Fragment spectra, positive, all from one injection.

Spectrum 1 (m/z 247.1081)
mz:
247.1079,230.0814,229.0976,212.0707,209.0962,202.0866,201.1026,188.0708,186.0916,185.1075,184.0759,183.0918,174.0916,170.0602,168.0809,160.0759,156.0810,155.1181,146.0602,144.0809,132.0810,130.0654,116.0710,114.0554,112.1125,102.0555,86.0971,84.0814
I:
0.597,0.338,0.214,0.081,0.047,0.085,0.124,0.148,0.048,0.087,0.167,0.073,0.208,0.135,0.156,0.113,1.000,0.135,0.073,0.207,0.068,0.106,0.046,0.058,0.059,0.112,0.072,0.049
Ion C13H15N2O3+, likely [M+H]+ of C13H14N2O3; structure open. Eluted at 159 s.
Peak formulas, by exact mass: 84.0814 C5H10N+ | 102.0555 C4H8NO2+ | 114.0554 C5H8NO2+ | 116.0710 C5H10NO2+ | 130.0654 C9H8N+ | 132.0810 C9H10N+ | 144.0809 C10H10N+ | 146.0602 C9H8NO+ | 156.0810 C11H10N+ | 160.0759 C10H10NO+ | 168.0809 C12H10N+ | 170.0602 C11H8NO+ | 174.0916 C11H12NO+ | 183.0918 C12H11N2+ | 184.0759 C12H10NO+ | 185.1075 C12H13N2+ | 186.0916 C12H12NO+ | 188.0708 C11H10NO2+ | 201.1026 C12H13N2O+ | 202.0866 C12H12NO2+ | 212.0707 C13H10NO2+ | 229.0976 C13H13N2O2+ | 230.0814 C13H12NO3+ | 247.1079 C13H15N2O3+ (precursor)
Ranked candidates for C13H14N2O3 [M+H]+: O=C(O)C1Cc2c([nH]c3ccccc23)C(CO)N1 (0.43) | 2-amino-5-(1H-indol-3-yl)-4-oxopentanoic acid, NC(CC(=O)Cc1c[nH]c2ccccc12)C(=O)O (0.04) | none of these (0.53)

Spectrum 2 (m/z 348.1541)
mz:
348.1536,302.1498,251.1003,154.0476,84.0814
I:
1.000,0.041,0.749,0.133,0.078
Ion C15H23N3NaO5+, likely [M+Na]+ of C15H23N3O5; structure open. Eluted at 163 s.
Peak formulas, by exact mass: 84.0814 C5H10N+ | 154.0476 C5H9NNaO3+ | 251.1003 C10H16N2NaO4+ | 302.1498 C14H21N3NaO3+ | 348.1536 C15H23N3NaO5+ (precursor)
Ranked candidates for C15H23N3O5 [M+Na]+: O=C(O)C1CCCN1C(=O)C1CCCN1C(=O)C1CC(O)CN1 (0.20) | CC(=O)NC(C)C(=O)N1CCCC1C(=O)N1CCCC1C(=O)O (in silico) (0.09) | none of these (0.71)

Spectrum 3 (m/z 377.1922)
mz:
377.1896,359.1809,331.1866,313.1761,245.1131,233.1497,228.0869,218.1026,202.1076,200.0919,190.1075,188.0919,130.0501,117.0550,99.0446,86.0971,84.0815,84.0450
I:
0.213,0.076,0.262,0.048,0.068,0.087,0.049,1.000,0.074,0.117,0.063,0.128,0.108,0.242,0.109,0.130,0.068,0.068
Ion C16H29N2O8+, likely [M+H]+ of C16H28N2O8; structure open. Likely class: Carboxylic acids and derivatives. Eluted at 160 s.
Peak formulas, by exact mass: 84.0450 C4H6NO+ | 84.0815 C5H10N+ | 86.0971 C5H12N+ | 99.0446 C5H7O2+ | 117.0550 C5H9O3+ | 130.0501 C5H8NO3+ | 188.0919 C8H14NO4+ | 190.1075 C8H16NO4+ | 200.0919 C9H14NO4+ | 202.1076 C9H16NO4+ | 218.1026 C9H16NO5+ | 228.0869 C10H14NO5+ | 233.1497 C10H21N2O4+ | 245.1131 C10H17N2O5+ | 313.1761 C15H25N2O5+ | 331.1866 C15H27N2O6+ | 359.1809 C16H27N2O7+ | 377.1896 C16H29N2O8+ (precursor)

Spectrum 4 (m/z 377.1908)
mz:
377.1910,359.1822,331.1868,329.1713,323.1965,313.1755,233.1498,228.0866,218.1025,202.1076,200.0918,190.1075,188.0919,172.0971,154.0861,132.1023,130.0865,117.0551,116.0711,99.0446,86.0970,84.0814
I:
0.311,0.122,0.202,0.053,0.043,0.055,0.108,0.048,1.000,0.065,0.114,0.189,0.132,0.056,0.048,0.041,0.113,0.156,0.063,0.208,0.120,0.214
Ion C16H29N2O8+, likely [M+H]+ of C16H28N2O8; structure open. Likely class: Carboxylic acids and derivatives. Eluted at 171 s.
Peak formulas, by exact mass: 84.0814 C5H10N+ | 86.0970 C5H12N+ | 99.0446 C5H7O2+ | 116.0711 C5H10NO2+ | 117.0551 C5H9O3+ | 130.0865 C6H12NO2+ | 132.1023 C6H14NO2+ | 154.0861 C8H12NO2+ | 172.0971 C8H14NO3+ | 188.0919 C8H14NO4+ | 190.1075 C8H16NO4+ | 200.0918 C9H14NO4+ | 202.1076 C9H16NO4+ | 218.1025 C9H16NO5+ | 228.0866 C10H14NO5+ | 233.1498 C10H21N2O4+ | 313.1755 C15H25N2O5+ | 329.1713 C15H25N2O6+ | 331.1868 C15H27N2O6+ | 359.1822 C16H27N2O7+ | 377.1910 C16H29N2O8+ (precursor)

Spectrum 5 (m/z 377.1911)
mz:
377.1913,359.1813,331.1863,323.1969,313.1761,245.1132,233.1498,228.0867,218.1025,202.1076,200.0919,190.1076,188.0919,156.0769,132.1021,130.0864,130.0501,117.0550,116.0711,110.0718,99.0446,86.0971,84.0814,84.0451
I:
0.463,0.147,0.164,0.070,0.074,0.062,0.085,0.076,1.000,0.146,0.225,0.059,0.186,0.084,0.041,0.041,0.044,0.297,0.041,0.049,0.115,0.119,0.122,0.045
Ion C16H29N2O8+, likely [M+H]+ of C16H28N2O8; structure open. Likely class: Carboxylic acids and derivatives. Eluted at 176 s.
Peak formulas, by exact mass: 84.0451 C4H6NO+ | 84.0814 C5H10N+ | 86.0971 C5H12N+ | 99.0446 C5H7O2+ | 116.0711 C5H10NO2+ | 117.0550 C5H9O3+ | 130.0501 C5H8NO3+ | 130.0864 C6H12NO2+ | 132.1021 C6H14NO2+ | 188.0919 C8H14NO4+ | 190.1076 C8H16NO4+ | 200.0919 C9H14NO4+ | 202.1076 C9H16NO4+ | 218.1025 C9H16NO5+ | 228.0867 C10H14NO5+ | 233.1498 C10H21N2O4+ | 245.1132 C10H17N2O5+ | 313.1761 C15H25N2O5+ | 331.1863 C15H27N2O6+ | 359.1813 C16H27N2O7+ | 377.1913 C16H29N2O8+ (precursor)

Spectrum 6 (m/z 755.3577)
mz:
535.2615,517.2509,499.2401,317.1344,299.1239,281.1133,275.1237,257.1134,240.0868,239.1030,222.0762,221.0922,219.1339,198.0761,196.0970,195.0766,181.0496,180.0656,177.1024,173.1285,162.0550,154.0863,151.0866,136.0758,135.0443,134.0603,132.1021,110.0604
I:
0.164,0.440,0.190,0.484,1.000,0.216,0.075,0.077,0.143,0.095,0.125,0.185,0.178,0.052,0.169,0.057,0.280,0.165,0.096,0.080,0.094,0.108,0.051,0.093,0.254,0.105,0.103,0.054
Best formula C31H54N4O17 as [M+H]+; not identified further. Eluted at 166 s.
Peak formulas, by exact mass: 110.0604 C6H8NO+ | 132.1021 C6H14NO2+ | 134.0603 C8H8NO+ | 135.0443 C8H7O2+ | 136.0758 C8H10NO+ | 151.0866 C8H11N2O+ | 154.0863 C8H12NO2+ | 162.0550 C9H8NO2+ | 173.1285 C8H17N2O2+ | 177.1024 C10H13N2O+ | 180.0656 C9H10NO3+ | 181.0496 C9H9O4+ | 195.0766 C9H11N2O3+ | 196.0970 C10H14NO3+ | 198.0761 C9H12NO4+ | 219.1339 C9H19N2O4+ | 221.0922 C11H13N2O3+ | 222.0762 C11H12NO4+ | 239.1030 C11H15N2O4+ | 240.0868 C11H14NO5+ | 257.1134 C11H17N2O5+ | 275.1237 C11H19N2O6+ | 281.1133 C13H17N2O5+ | 299.1239 C13H19N2O6+

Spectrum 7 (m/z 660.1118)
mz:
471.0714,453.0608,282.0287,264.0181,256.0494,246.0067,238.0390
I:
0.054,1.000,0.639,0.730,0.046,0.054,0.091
Unknown. Eluted at 169 s.

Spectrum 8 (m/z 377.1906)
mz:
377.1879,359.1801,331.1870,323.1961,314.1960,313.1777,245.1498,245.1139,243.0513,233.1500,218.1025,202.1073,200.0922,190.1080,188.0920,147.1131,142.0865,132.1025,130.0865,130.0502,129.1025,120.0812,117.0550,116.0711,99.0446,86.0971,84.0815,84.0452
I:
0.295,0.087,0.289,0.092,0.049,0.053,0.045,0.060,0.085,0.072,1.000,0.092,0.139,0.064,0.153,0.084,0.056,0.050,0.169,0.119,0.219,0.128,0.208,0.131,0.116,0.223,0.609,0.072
Ion C16H29N2O8+, likely [M+H]+ of C16H28N2O8; structure open. Likely class: Carboxylic acids and derivatives. Eluted at 165 s.
Peak formulas, by exact mass: 84.0452 C4H6NO+ | 84.0815 C5H10N+ | 86.0971 C5H12N+ | 99.0446 C5H7O2+ | 116.0711 C5H10NO2+ | 117.0550 C5H9O3+ | 120.0812 C8H10N+ | 129.1025 C6H13N2O+ | 130.0502 C5H8NO3+ | 130.0865 C6H12NO2+ | 132.1025 C6H14NO2+ | 142.0865 C7H12NO2+ | 147.1131 C6H15N2O2+ | 188.0920 C8H14NO4+ | 190.1080 C8H16NO4+ | 200.0922 C9H14NO4+ | 202.1073 C9H16NO4+ | 218.1025 C9H16NO5+ | 233.1500 C10H21N2O4+ | 245.1139 C10H17N2O5+ | 245.1498 C11H21N2O4+ | 313.1777 C15H25N2O5+ | 331.1870 C15H27N2O6+

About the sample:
Organism: Mus musculus
Mass spectrometer: Q Exactive
Preparation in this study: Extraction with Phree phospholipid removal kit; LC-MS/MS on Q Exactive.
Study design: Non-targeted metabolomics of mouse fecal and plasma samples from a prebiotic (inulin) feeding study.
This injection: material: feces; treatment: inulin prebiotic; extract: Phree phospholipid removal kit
Data set: Plasma and Fecal Samples
MassIVE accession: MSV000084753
